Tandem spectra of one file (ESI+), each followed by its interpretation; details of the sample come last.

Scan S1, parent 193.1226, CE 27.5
53.0395 8 C4H5+ (C8H12O2 lost)
55.0552 9 C4H7+ (C8H10O2 lost)
65.0394 5 C5H5+ (C7H12O2 lost)
67.0551 27 C5H7+ (C7H10O2 lost)
69.0707 6 C5H9+ (C7H8O2 lost)
71.0500 7 C4H7O+ (C8H10O lost)
79.0550 51 C6H7+ (C6H10O2 lost)
81.0342 52 C5H5O+ (C7H12O lost)
81.0706 22 C6H9+ (C6H8O2 lost)
83.0499 6 C5H7O+ (C7H10O lost)
83.0862 7 C6H11+ (C6H6O2 lost)
91.0549 71 C7H7+ (C5H10O2 lost)
93.0705 61 C7H9+ (C5H8O2 lost)
95.0498 32 C6H7O+ (C6H10O lost)
95.0861 7 C7H11+ (C5H6O2 lost)
103.0548 14 C8H7+ (C4H10O2 lost)
105.0704 100 C8H9+ (C4H8O2 lost)
107.0496 10 C7H7O+ (C5H10O lost)
107.0861 8 C8H11+ (C4H6O2 lost)
109.0653 8 C7H9O+ (C5H8O lost)
109.1016 6 C8H13+ (C4H4O2 lost)
115.0546 16 C9H7+ (C3H10O2 lost)
118.0416 10
119.0859 20 C9H11+ (C3H6O2 lost)
129.0701 13 C10H9+ (C2H8O2 lost)
131.0857 15 C10H11+ (C2H6O2 lost)
133.0650 59 C9H9O+ (C3H8O lost)
133.1014 57 C10H13+ (C2H4O2 lost)
137.0600 5 C8H9O2+ (C4H8 lost)
147.0805 6 C10H11O+ (C2H6O lost)
147.1169 14 C11H15+ (CH2O2 lost)
157.1015 14 C12H13+ (2 H2O lost)
161.0599 47
165.0911 10 C10H13O2+ (C2H4 lost)
175.1120 12 C12H15O+ (H2O lost)
193.1221 16 precursor
What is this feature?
The ion is C12H17O2+.

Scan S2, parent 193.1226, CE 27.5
53.0395 6 C4H5+ (C8H12O2 lost)
55.0188 6 C3H3O+ (C9H14O lost)
55.0551 11 C4H7+ (C8H10O2 lost)
67.0551 31 C5H7+ (C7H10O2 lost)
69.0706 6 C5H9+ (C7H8O2 lost)
79.0550 38 C6H7+ (C6H10O2 lost)
81.0342 72 C5H5O+ (C7H12O lost)
81.0706 22 C6H9+ (C6H8O2 lost)
83.0862 10 C6H11+ (C6H6O2 lost)
91.0548 54 C7H7+ (C5H10O2 lost)
93.0705 30 C7H9+ (C5H8O2 lost)
95.0498 38 C6H7O+ (C6H10O lost)
95.0861 9 C7H11+ (C5H6O2 lost)
99.0810 13 C6H11O+ (C6H6O lost)
103.0548 12 C8H7+ (C4H10O2 lost)
105.0703 100 C8H9+ (C4H8O2 lost)
107.0495 8 C7H7O+ (C5H10O lost)
107.0860 10 C8H11+ (C4H6O2 lost)
109.0652 7 C7H9O+ (C5H8O lost)
109.1015 10 C8H13+ (C4H4O2 lost)
115.0547 16 C9H7+ (C3H10O2 lost)
118.0417 7
119.0859 23 C9H11+ (C3H6O2 lost)
121.1014 7 C9H13+ (C3H4O2 lost)
129.0702 14 C10H9+ (C2H8O2 lost)
131.0858 15 C10H11+ (C2H6O2 lost)
133.0650 65 C9H9O+ (C3H8O lost)
133.1013 58 C10H13+ (C2H4O2 lost)
135.1170 7 C10H15+ (C2H2O2 lost)
143.0603 6
147.1169 21 C11H15+ (CH2O2 lost)
149.0964 13 C10H13O+ (C2H4O lost)
157.1014 15 C12H13+ (2 H2O lost)
161.0599 61
175.1120 21 C12H15O+ (H2O lost)
193.1225 23 precursor
Best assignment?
The ion is C12H17O2+.

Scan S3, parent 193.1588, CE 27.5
55.0187 4 C3H3O+ (C10H18 lost)
55.0551 11 C4H7+ (C9H14O lost)
67.0550 22 C5H7+ (C8H14O lost)
69.0707 5 C5H9+ (C8H12O lost)
79.0549 24 C6H7+ (C7H14O lost)
81.0342 35 C5H5O+ (C8H16 lost)
81.0706 15 C6H9+ (C7H12O lost)
83.0498 5 C5H7O+ (C8H14 lost)
83.0862 6 C6H11+ (C7H10O lost)
85.0655 10 C5H9O+ (C8H12 lost)
91.0548 20 C7H7+ (C6H14O lost)
93.0705 14 C7H9+ (C6H12O lost)
95.0497 18 C6H7O+ (C7H14 lost)
95.0861 14 C7H11+ (C6H10O lost)
99.0809 34 C6H11O+ (C7H10 lost)
103.0547 15 C8H7+ (C5H14O lost)
105.0703 100 C8H9+ (C5H12O lost)
107.0860 14 C8H11+ (C5H10O lost)
109.0652 6 C7H9O+ (C6H12 lost)
109.1016 29 C8H13+ (C5H8O lost)
115.0546 21
118.0416 11
119.0858 14 C9H11+ (C4H10O lost)
121.1015 8 C9H13+ (C4H8O lost)
123.0808 7 C8H11O+ (C5H10 lost)
133.0287 10
133.0649 77
133.1013 20 C10H13+ (C3H8O lost)
135.1170 16 C10H15+ (C3H6O lost)
137.0962 13 C9H13O+ (C4H8 lost)
143.0607 7
147.1169 6 C11H15+ (C2H6O lost)
149.0234 7
161.0598 73
175.1484 9 C13H19+ (H2O lost)
193.1589 30 precursor
Identity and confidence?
The ion is C13H21O+.

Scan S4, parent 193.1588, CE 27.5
55.0552 17 C4H7+ (C9H14O lost)
67.0551 19 C5H7+ (C8H14O lost)
69.0343 10 C4H5O+ (C9H16 lost)
69.0707 15 C5H9+ (C8H12O lost)
79.0549 18 C6H7+ (C7H14O lost)
81.0342 7 C5H5O+ (C8H16 lost)
81.0706 22 C6H9+ (C7H12O lost)
83.0498 19 C5H7O+ (C8H14 lost)
83.0862 9 C6H11+ (C7H10O lost)
85.0656 7 C5H9O+ (C8H12 lost)
91.0549 18 C7H7+ (C6H14O lost)
93.0704 15 C7H9+ (C6H12O lost)
95.0497 7 C6H7O+ (C7H14 lost)
95.0861 39 C7H11+ (C6H10O lost)
99.0810 7 C6H11O+ (C7H10 lost)
103.0548 14 C8H7+ (C5H14O lost)
105.0703 100 C8H9+ (C5H12O lost)
107.0860 31 C8H11+ (C5H10O lost)
109.0653 13 C7H9O+ (C6H12 lost)
109.1016 54 C8H13+ (C5H8O lost)
115.0546 21
118.0417 11
119.0858 37 C9H11+ (C4H10O lost)
121.1015 19 C9H13+ (C4H8O lost)
123.0808 30 C8H11O+ (C5H10 lost)
123.1169 7 C9H15+ (C4H6O lost)
133.0286 6
133.0650 73
133.1013 34 C10H13+ (C3H8O lost)
135.1170 49 C10H15+ (C3H6O lost)
137.0962 23 C9H13O+ (C4H8 lost)
149.1325 9 C11H17+ (C2H4O lost)
151.1120 8 C10H15O+ (C3H6 lost)
161.0599 77
175.1482 30 C13H19+ (H2O lost)
193.1589 54 precursor
Best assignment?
The ion is C13H21O+.
Possible structures for C13H20O [M+H]+ (probability): pseudoionone, CC(=O)C=CC=C(C)CCC=C(C)C, p=7%; Ionone, CC(=O)C=CC1C(C)=CCCC1(C)C, p=4%; none of these, p=89%

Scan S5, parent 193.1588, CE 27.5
55.0551 14 C4H7+ (C9H14O lost)
57.0344 9 C3H5O+ (C10H16 lost)
67.0551 25 C5H7+ (C8H14O lost)
69.0707 9 C5H9+ (C8H12O lost)
79.0549 21 C6H7+ (C7H14O lost)
81.0343 13 C5H5O+ (C8H16 lost)
81.0706 15 C6H9+ (C7H12O lost)
83.0499 5 C5H7O+ (C8H14 lost)
83.0862 5 C6H11+ (C7H10O lost)
85.0654 10 C5H9O+ (C8H12 lost)
91.0548 98 C7H7+ (C6H14O lost)
93.0705 13 C7H9+ (C6H12O lost)
95.0497 11 C6H7O+ (C7H14 lost)
95.0861 26 C7H11+ (C6H10O lost)
99.0810 22 C6H11O+ (C7H10 lost)
103.0548 14 C8H7+ (C5H14O lost)
105.0703 100 C8H9+ (C5H12O lost)
107.0859 15 C8H11+ (C5H10O lost)
109.0652 5 C7H9O+ (C6H12 lost)
109.1016 41 C8H13+ (C5H8O lost)
115.0546 17
118.0417 11
119.0858 49 C9H11+ (C4H10O lost)
121.1015 8 C9H13+ (C4H8O lost)
123.0808 5 C8H11O+ (C5H10 lost)
131.0856 7 C10H11+ (C3H10O lost)
133.0291 5
133.0649 75
133.1013 80 C10H13+ (C3H8O lost)
135.1169 20 C10H15+ (C3H6O lost)
137.0962 24 C9H13O+ (C4H8 lost)
143.0605 6
147.1169 19 C11H15+ (C2H6O lost)
161.0599 73
175.1483 64 C13H19+ (H2O lost)
193.1589 35 precursor
Identity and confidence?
The ion is C13H21O+.
Possible structures for C13H20O [M+H]+ (probability): Ionone, CC(=O)C=CC1C(C)=CCCC1(C)C, p=7%; 7-methyl-4-propan-2-yl-1,3,3a,4,5,7a-hexahydroinden-2-one, CC1=CCC(C(C)C)C2CC(=O)CC12, p=4%; 3-methyl-3a-propan-2-yl-4,6,7,7a-tetrahydro-1H-inden-5-one, CC1=CCC2CCC(=O)CC12C(C)C, p=4%; 2,8-dimethyltricyclo[6.2.1.01,5]undecan-7-one, CC1CCC2CC(=O)C3(C)CCC12C3, p=3%; none of these, p=82%

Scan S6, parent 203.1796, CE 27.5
55.0551 11 C4H7+ (C11H16 lost)
60.0452 6
67.0551 19 C5H7+ (C10H16 lost)
68.0502 5
69.0707 19 C5H9+ (C10H14 lost)
79.0550 12 C6H7+ (C9H16 lost)
81.0706 33 C6H9+ (C9H14 lost)
83.0862 8 C6H11+ (C9H12 lost)
84.0450 9
91.0548 23 C7H7+ (C8H16 lost)
93.0705 22 C7H9+ (C8H14 lost)
95.0861 54 C7H11+ (C8H12 lost)
96.0447 7
97.0290 6
100.0247 8
105.0704 100 C8H9+ (C7H14 lost)
107.0860 27 C8H11+ (C7H12 lost)
109.1016 34 C8H13+ (C7H10 lost)
114.0552 5
117.0698 5 C9H9+ (C6H14 lost)
119.0859 61 C9H11+ (C6H12 lost)
121.1016 28 C9H13+ (C6H10 lost)
123.1172 9 C9H15+ (C6H8 lost)
126.0552 17
131.0861 7 C10H11+ (C5H12 lost)
133.1013 49 C10H13+ (C5H10 lost)
135.1168 6 C10H15+ (C5H8 lost)
145.1014 8 C11H13+ (C4H10 lost)
147.1169 77 C11H15+ (C4H8 lost)
159.1170 5 C12H15+ (C3H8 lost)
160.1249 4
161.0963 4
161.1327 27 C12H17+ (C3H6 lost)
175.1485 9 C13H19+ (C2H4 lost)
197.9911 7
203.1796 98 precursor
What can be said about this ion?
The ion is C15H23+.

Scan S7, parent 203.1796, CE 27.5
55.0551 12 C4H7+ (C11H16 lost)
57.0706 4
60.0452 5
67.0551 21 C5H7+ (C10H16 lost)
69.0707 44 C5H9+ (C10H14 lost)
69.9280 4
79.0549 13 C6H7+ (C9H16 lost)
81.0706 63 C6H9+ (C9H14 lost)
83.0863 17 C6H11+ (C9H12 lost)
84.0451 13
91.0549 17 C7H7+ (C8H16 lost)
93.0705 22 C7H9+ (C8H14 lost)
95.0861 52 C7H11+ (C8H12 lost)
96.0448 4
97.0288 6
100.0248 7
105.0703 74 C8H9+ (C7H14 lost)
107.0860 29 C8H11+ (C7H12 lost)
109.1016 39 C8H13+ (C7H10 lost)
114.0552 5
117.0704 4
119.0858 62 C9H11+ (C6H12 lost)
121.1015 27 C9H13+ (C6H10 lost)
123.1171 13 C9H15+ (C6H8 lost)
126.0553 13
131.0857 6 C10H11+ (C5H12 lost)
133.1014 49 C10H13+ (C5H10 lost)
135.1169 12 C10H15+ (C5H8 lost)
145.1015 12 C11H13+ (C4H10 lost)
147.1169 100 C11H15+ (C4H8 lost)
159.1173 6 C12H15+ (C3H8 lost)
160.1248 11 C12H16+•
161.1325 30 C12H17+ (C3H6 lost)
175.1483 7 C13H19+ (C2H4 lost)
197.9924 4
203.1796 91 precursor
Annotation?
The ion is C15H23+.

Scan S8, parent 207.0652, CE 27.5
65.0394 10 C5H5+ (C6H6O4 lost)
77.0393 3 C6H5+ phenyl
79.0549 3 C6H7+ (C5H4O4 lost)
89.0393 7 C7H5+ (C4H6O4 lost)
90.0471 2
91.0549 100 C7H7+ benzyl/tropylium
95.0498 2
95.0861 3
103.0546 2 C8H7+ (C3H4O4 lost)
105.0704 2
107.0496 2 C7H7O+ (C4H4O3 lost)
108.0575 2
118.0417 6
119.0495 93 C8H7O+ (C3H4O3 lost)
119.0857 3
121.0289 3 C7H5O2+ (C4H6O2 lost)
121.1013 2
123.0809 3
129.0335 2 C9H5O+ (C2H6O3 lost)
132.0208 9
135.0441 6 C8H7O2+ (C3H4O2 lost)
136.0521 2
145.0281 2 C9H5O2+ (C2H6O2 lost)
146.0359 5
147.0442 66 C9H7O2+ coumaroyl acylium
149.0236 10 C8H5O3+ (C3H6O lost)
149.0961 3
157.0398 8
163.0392 2 C9H7O3+ caffeoyl acylium
164.0472 7
174.0315 4
175.0391 86 C10H7O3+ (CH4O lost)
179.0703 9 C10H11O3+ (CO lost)
189.1277 2
192.0417 16 C10H8O4+•
207.0654 38 precursor
Annotation?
Putatively Sinapic acid (C11H12O5, [M+H-H2O]+): c1(OC)cc(C=CC(=O)O)cc(OC)c1O Isomers are not excluded. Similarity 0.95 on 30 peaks.

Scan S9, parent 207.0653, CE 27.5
65.0394 8 C5H5+ (C6H6O4 lost)
77.0393 2 C6H5+ phenyl
79.0550 1 C6H7+ (C5H4O4 lost)
80.0628 1
89.0391 5 C7H5+ (C4H6O4 lost)
90.0470 2
91.0549 95 C7H7+ benzyl/tropylium
93.0341 1 C6H5O+ (C5H6O3 lost)
103.0547 1 C8H7+ (C3H4O4 lost)
104.0261 2
105.0338 2 C7H5O+ (C4H6O3 lost)
107.0496 2 C7H7O+ (C4H4O3 lost)
108.0574 2
117.0339 1 C8H5O+ (C3H6O3 lost)
118.0417 5
119.0495 100 C8H7O+ (C3H4O3 lost)
121.0287 1 C7H5O2+ (C4H6O2 lost)
129.0337 2 C9H5O+ (C2H6O3 lost)
132.0210 9
133.0284 2 C8H5O2+ (C3H6O2 lost)
135.0442 5 C8H7O2+ (C3H4O2 lost)
136.0518 2
145.0287 3 C9H5O2+ (C2H6O2 lost)
146.0362 5
147.0442 75 C9H7O2+ coumaroyl acylium
149.0235 10 C8H5O3+ (C3H6O lost)
151.0757 2
157.0396 8
160.0160 1
163.0390 2 C9H7O3+ caffeoyl acylium
164.0470 7
174.0320 3
175.0392 94 C10H7O3+ (CH4O lost)
179.0707 10 C10H11O3+ (CO lost)
192.0417 13 C10H8O4+•
207.0654 39 precursor
Identity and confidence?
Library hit: Sinapic acid; C11H12O5; [M+H-H2O]+; O=C(O)C=Cc1cc(OC)c(O)c(OC)c1. Stereochemistry is not determined. Class: Phenylpropanoids and polyketides > Cinnamic acids and derivatives. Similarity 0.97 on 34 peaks.

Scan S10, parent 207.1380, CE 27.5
55.0551 6 C4H7+ (C9H12O2 lost)
57.0706 3
65.0394 3
67.0551 31 C5H7+ (C8H12O2 lost)
79.0549 5 C6H7+ (C7H12O2 lost)
81.0706 5 C6H9+ (C7H10O2 lost)
83.0498 3
85.0655 10 C5H9O+ (C8H10O lost)
91.0548 24 C7H7+ (C6H12O2 lost)
93.0704 12 C7H9+ (C6H10O2 lost)
95.0496 4 C6H7O+ (C7H12O lost)
95.0860 100 C7H11+ (C6H8O2 lost)
105.0703 15 C8H9+ (C5H10O2 lost)
107.0859 14 C8H11+ (C5H8O2 lost)
109.0655 5 C7H9O+ (C6H10O lost)
113.0602 4
119.0495 18 C8H7O+ (C5H12O lost)
119.0858 25 C9H11+ (C4H8O2 lost)
121.1015 14 C9H13+ (C4H6O2 lost)
123.0807 57 C8H11O+ (C5H8O lost)
123.1169 6 C9H15+ (C4H4O2 lost)
131.0856 4
133.1013 5 C10H13+ (C3H6O2 lost)
135.1170 3
137.0959 4 C9H13O+ (C4H6O lost)
147.0441 13
147.0807 4 C10H11O+ (C3H8O lost)
147.1167 9 C11H15+ (C2H4O2 lost)
149.0962 24 C10H13O+ (C3H6O lost)
151.1480 4 C11H19+ (C2O2 lost)
161.1326 16 C12H17+ (CH2O2 lost)
165.1272 10 C11H17O+ (C2H2O lost)
175.0391 16
179.1426 3
189.1274 14 C13H17O+ (H2O lost)
207.1381 23 precursor
What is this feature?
The ion is C13H19O2+.
Possible structures for C13H18O2 [M+H]+ (probability): 4-Oxo-b-ionone, CC(=O)C=CC1=C(C)C(=O)CCC1(C)C, p=8%; 3,5,5-trimethyl-4-[(E)-3-oxobut-1-enyl]cyclohex-2-en-1-one, CC(=O)C=CC1C(C)=CC(=O)CC1(C)C, p=5%; none of these, p=87%

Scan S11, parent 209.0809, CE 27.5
55.0187 20 C3H3O+ (C8H10O3 lost)
55.0552 12 C4H7+ (C7H6O4 lost)
57.0708 18 C4H9+ (C7H4O4 lost)
65.0394 15 C5H5+ (C6H8O4 lost)
78.0472 12 C6H6+•
79.0550 31 C6H7+ (C5H6O4 lost)
81.0707 13 C6H9+ (C5H4O4 lost)
83.0499 12 C5H7O+ (C6H6O3 lost)
85.0655 12 C5H9O+ (C6H4O3 lost)
91.0548 62 C7H7+ (C4H6O4 lost)
93.0342 28 C6H5O+ (C5H8O3 lost)
93.0705 44 C7H9+ (C4H4O4 lost)
95.0497 30 C6H7O+ (C5H6O3 lost)
97.0653 19 C6H9O+ (C5H4O3 lost)
103.0547 26 C8H7+ (C3H6O4 lost)
105.0703 16 C8H9+ (C3H4O4 lost)
106.0418 75 C7H6O+•
107.0497 16 C7H7O+ (C4H6O3 lost)
107.0860 32 C8H11+ (C3H2O4 lost)
121.0651 98 C8H9O+ (C3H4O3 lost)
121.1015 19 C9H13+ (C2O4 lost)
125.0600 23 C7H9O2+ (C4H4O2 lost)
131.0493 17 C9H7O+ (C2H6O3 lost)
131.0857 46 C10H11+ (CH2O4 lost)
134.0364 18 C8H6O2+•
137.0597 14 C8H9O2+ (C3H4O2 lost)
145.1012 19
148.0520 16 C9H8O2+•
149.0599 100 C9H9O2+ (C2H4O2 lost)
149.0962 39
153.0912 20 C9H13O2+ (C2O2 lost)
163.1120 16
177.0548 61 C10H9O3+ (CH4O lost)
181.0862 14 C10H13O3+ (CO lost)
191.1067 16
209.0812 48 precursor
Which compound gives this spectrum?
The ion is C11H13O4+.

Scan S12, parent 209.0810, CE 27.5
53.0395 8 C4H5+ (C7H8O4 lost)
55.0188 19 C3H3O+ (C8H10O3 lost)
55.0552 10 C4H7+ (C7H6O4 lost)
65.0394 11 C5H5+ (C6H8O4 lost)
75.0448 10 C3H7O2+ (C8H6O2 lost)
78.0472 14 C6H6+•
79.0549 15 C6H7+ (C5H6O4 lost)
83.0498 9 C5H7O+ (C6H6O3 lost)
85.0292 9 C4H5O2+ (C7H8O2 lost)
89.0392 8 C7H5+ (C4H8O4 lost)
91.0548 49 C7H7+ (C4H6O4 lost)
93.0342 25 C6H5O+ (C5H8O3 lost)
93.0705 25 C7H9+ (C4H4O4 lost)
95.0498 24 C6H7O+ (C5H6O3 lost)
97.0654 13 C6H9O+ (C5H4O3 lost)
103.0548 26 C8H7+ (C3H6O4 lost)
105.0703 8 C8H9+ (C3H4O4 lost)
106.0418 75 C7H6O+•
107.0496 11 C7H7O+ (C4H6O3 lost)
107.0860 12 C8H11+ (C3H2O4 lost)
109.0651 9 C7H9O+ (C4H4O3 lost)
121.0651 78 C8H9O+ (C3H4O3 lost)
121.1015 10 C9H13+ (C2O4 lost)
125.0600 20 C7H9O2+ (C4H4O2 lost)
131.0494 15 C9H7O+ (C2H6O3 lost)
131.0858 10 C10H11+ (CH2O4 lost)
134.0363 14 C8H6O2+•
137.0598 12 C8H9O2+ (C3H4O2 lost)
138.0675 8
148.0519 10
149.0599 100 C9H9O2+ (C2H4O2 lost)
149.0961 15
153.0911 19 C9H13O2+ (C2O2 lost)
177.0548 53 C10H9O3+ (CH4O lost)
181.0857 17 C10H13O3+ (CO lost)
209.0809 29 precursor
What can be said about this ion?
The ion is C11H13O4+.

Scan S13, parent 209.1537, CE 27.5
55.0188 15 C3H3O+ (C10H18O lost)
55.0551 73 C4H7+ (C9H14O2 lost)
67.0551 17 C5H7+ (C8H14O2 lost)
69.0707 11 C5H9+ (C8H12O2 lost)
79.0550 13 C6H7+ (C7H14O2 lost)
81.0706 22 C6H9+ (C7H12O2 lost)
83.0498 100 C5H7O+ (C8H14O lost)
83.0862 40 C6H11+ (C7H10O2 lost)
91.0549 22 C7H7+ (C6H14O2 lost)
93.0705 32 C7H9+ (C6H12O2 lost)
95.0497 34 C6H7O+ (C7H14O lost)
95.0860 15 C7H11+ (C6H10O2 lost)
97.0652 10 C6H9O+ (C7H12O lost)
103.0546 14 C8H7+ (C5H14O2 lost)
105.0705 10 C8H9+ (C5H12O2 lost)
106.0416 11 C7H6O+•
107.0496 49 C7H7O+ (C6H14O lost)
107.0859 37 C8H11+ (C5H10O2 lost)
109.0653 24 C7H9O+ (C6H12O lost)
109.1016 26 C8H13+ (C5H8O2 lost)
111.0808 10 C7H11O+ (C6H10O lost)
121.0651 24 C8H9O+ (C5H12O lost)
121.1014 46 C9H13+ (C4H8O2 lost)
123.1171 12 C9H15+ (C4H6O2 lost)
125.0964 16 C8H13O+ (C5H8O lost)
131.0493 14
133.1015 12 C10H13+ (C3H8O2 lost)
135.0806 9 C9H11O+ (C4H10O lost)
149.0598 30
149.1325 12 C11H17+ (C2H4O2 lost)
151.1119 40 C10H15O+ (C3H6O lost)
153.0912 16 C9H13O2+ (C4H8 lost)
167.1432 67 C11H19O+ (C2H2O lost)
177.0547 45
191.1431 14 C13H19O+ (H2O lost)
209.1536 36 precursor
Identity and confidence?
The ion is C13H21O2+.

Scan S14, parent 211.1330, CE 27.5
53.0394 5 C4H5+ (C8H14O3 lost)
55.0187 6 C3H3O+ (C9H16O2 lost)
55.0551 39 C4H7+ (C8H12O3 lost)
57.0344 9 C3H5O+ (C9H14O2 lost)
67.0551 28 C5H7+ (C7H12O3 lost)
69.0344 10 C4H5O+ (C8H14O2 lost)
69.0707 8 C5H9+ (C7H10O3 lost)
69.9449 5
71.0499 5 C4H7O+ (C8H12O2 lost)
79.0550 34 C6H7+ (C6H12O3 lost)
81.0342 100 C5H5O+ (C7H14O2 lost)
81.0706 35 C6H9+ (C6H10O3 lost)
83.0499 50 C5H7O+ (C7H12O2 lost)
83.0862 33 C6H11+ (C6H8O3 lost)
91.0549 35 C7H7+ (C5H12O3 lost)
93.0705 16 C7H9+ (C5H10O3 lost)
95.0498 32 C6H7O+ (C6H12O2 lost)
95.0860 13 C7H11+ (C5H8O3 lost)
97.0654 4 C6H9O+ (C6H10O2 lost)
97.1018 8 C7H13+ (C5H6O3 lost)
105.0703 24 C8H9+ (C4H10O3 lost)
107.0496 7 C7H7O+ (C5H12O2 lost)
107.0861 8 C8H11+ (C4H8O3 lost)
109.0652 5 C7H9O+ (C5H10O2 lost)
111.0808 10 C7H11O+ (C5H8O2 lost)
119.0859 19 C9H11+ (C3H8O3 lost)
121.1016 9 C9H13+ (C3H6O3 lost)
129.0702 14 C10H9+ (C2H10O3 lost)
131.0856 10 C10H11+ (C2H8O3 lost)
133.1014 12 C10H13+ (C2H6O3 lost)
147.1169 16 C11H15+ (CH2O2 + H2O lost)
149.0965 7 C10H13O+ (C2H6O2 lost)
157.1012 14 C12H13+ (3 H2O lost)
175.1120 15 C12H15O+ (2 H2O lost)
193.1226 33 C12H17O2+ (H2O lost)
211.1329 14 precursor
Which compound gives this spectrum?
The ion is C12H19O3+.
Possible structures for C12H18O3 [M+H]+ (probability): 2-furan-octanoic acid, O=C(O)CCCCCCCc1ccco1, p=47%; none of these, p=53%

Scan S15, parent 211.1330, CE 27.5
55.0551 39 C4H7+ (C8H12O3 lost)
57.0344 12 C3H5O+ (C9H14O2 lost)
67.0551 33 C5H7+ (C7H12O3 lost)
69.0343 12 C4H5O+ (C8H14O2 lost)
69.0707 14 C5H9+ (C7H10O3 lost)
71.0499 8 C4H7O+ (C8H12O2 lost)
79.0550 35 C6H7+ (C6H12O3 lost)
81.0342 100 C5H5O+ (C7H14O2 lost)
81.0706 44 C6H9+ (C6H10O3 lost)
83.0498 52 C5H7O+ (C7H12O2 lost)
83.0862 34 C6H11+ (C6H8O3 lost)
91.0548 39 C7H7+ (C5H12O3 lost)
93.0705 25 C7H9+ (C5H10O3 lost)
95.0497 38 C6H7O+ (C6H12O2 lost)
95.0861 19 C7H11+ (C5H8O3 lost)
105.0703 28 C8H9+ (C4H10O3 lost)
107.0497 9 C7H7O+ (C5H12O2 lost)
107.0860 13 C8H11+ (C4H8O3 lost)
109.0652 9 C7H9O+ (C5H10O2 lost)
109.1017 11 C8H13+ (C4H6O3 lost)
111.0809 13 C7H11O+ (C5H8O2 lost)
119.0859 22 C9H11+ (C3H8O3 lost)
121.0651 8 C8H9O+ (C4H10O2 lost)
121.1013 10 C9H13+ (C3H6O3 lost)
129.0701 14 C10H9+ (C2H10O3 lost)
131.0858 12 C10H11+ (C2H8O3 lost)
133.1013 15 C10H13+ (C2H6O3 lost)
137.0598 35 C8H9O2+ (C4H10O lost)
147.1170 17 C11H15+ (CH2O2 + H2O lost)
149.0599 9 C9H9O2+ (C3H10O lost)
149.0963 9 C10H13O+ (C2H6O2 lost)
157.1014 18 C12H13+ (3 H2O lost)
167.0706 31 C9H11O3+ (C3H8 lost)
175.1120 17 C12H15O+ (2 H2O lost)
193.1225 36 C12H17O2+ (H2O lost)
211.1316 16 precursor
Annotation?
The ion is C12H19O3+.
Possible structures for C12H18O3 [M+H]+ (probability): 2-furan-octanoic acid, O=C(O)CCCCCCCc1ccco1, p=47%; none of these, p=53%

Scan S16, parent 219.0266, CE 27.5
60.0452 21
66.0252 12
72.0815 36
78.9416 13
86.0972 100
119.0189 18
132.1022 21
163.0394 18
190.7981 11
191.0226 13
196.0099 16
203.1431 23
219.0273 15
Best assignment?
Unknown.

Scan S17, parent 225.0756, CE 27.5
55.0550 3
65.0394 4 C5H5+ (C6H8O5 lost)
69.0341 2
79.0549 3
81.0704 3
83.0497 4
91.0548 54 C7H7+ benzyl/tropylium
93.0704 4
95.0499 4 C6H7O+ (C5H6O4 lost)
95.0859 2
103.0545 3 C8H7+ (C3H6O5 lost)
105.0337 2
105.0702 3
107.0494 2 C7H7O+ (C4H6O4 lost)
107.0861 4
109.0652 2
118.0418 8
119.0494 54 C8H7O+ (C3H6O4 lost)
119.0856 4
123.0807 4
132.0204 5
135.0440 2 C8H7O2+ (C3H6O3 lost)
136.0519 2
137.0960 2
145.0285 5 C9H5O2+ (C2H8O3 lost)
147.0441 45 C9H7O2+ coumaroyl acylium
147.1167 2
149.0234 8 C8H5O3+ (C3H8O2 lost)
157.0399 5
164.0468 6
175.0391 75 C10H7O3+ (CH6O2 lost)
177.0551 4
179.0701 5 C10H11O3+ (CH2O2 lost)
192.0418 26 C10H8O4+•
207.0653 100 C11H11O4+ (H2O lost)
207.1383 3
What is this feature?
[M+H]+ of Sinapic acid (C11H12O5); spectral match. COc1cc(C=CC(=O)O)cc(OC)c1O. Class: Cinnamic acids and derivatives. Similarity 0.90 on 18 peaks.

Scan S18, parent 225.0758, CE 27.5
53.0394 1
55.0551 2
65.0394 3 C5H5+ (C6H8O5 lost)
77.0390 2 C6H5+ phenyl
79.0549 1
81.0707 2
89.0393 2 C7H5+ (C4H8O5 lost)
91.0549 52 C7H7+ benzyl/tropylium
93.0704 2
95.0497 2 C6H7O+ (C5H6O4 lost)
95.0860 2
103.0549 2 C8H7+ (C3H6O5 lost)
105.0340 2 C7H5O+ (C4H8O4 lost)
107.0495 2 C7H7O+ (C4H6O4 lost)
109.0651 2
118.0415 7
119.0495 59 C8H7O+ (C3H6O4 lost)
121.0285 2 C7H5O2+ (C4H8O3 lost)
129.0338 1 C9H5O+ (C2H8O4 lost)
132.0211 5
133.0283 3 C8H5O2+ (C3H8O3 lost)
135.0440 2 C8H7O2+ (C3H6O3 lost)
136.0521 2
145.0287 2 C9H5O2+ (C2H8O3 lost)
147.0442 45 C9H7O2+ coumaroyl acylium
149.0237 9 C8H5O3+ (C3H8O2 lost)
157.0397 5
164.0469 5
174.0311 2
175.0392 79 C10H7O3+ (CH6O2 lost)
177.0184 2 C9H5O4+ (C2H8O lost)
179.0702 5 C10H11O3+ (CH2O2 lost)
189.1286 2
192.0420 24 C10H8O4+•
207.0654 100 C11H11O4+ (H2O lost)
207.1391 2
Best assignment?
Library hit: Sinapic acid; C11H12O5; [M+H]+; COc1cc(C=CC(=O)O)cc(OC)c1O. Regioisomers cannot be ruled out by MS2. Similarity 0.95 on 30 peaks.

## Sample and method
Species named by the depositors: Phyllostachys edulis
Mass spectrometer: Q Exactive
Project: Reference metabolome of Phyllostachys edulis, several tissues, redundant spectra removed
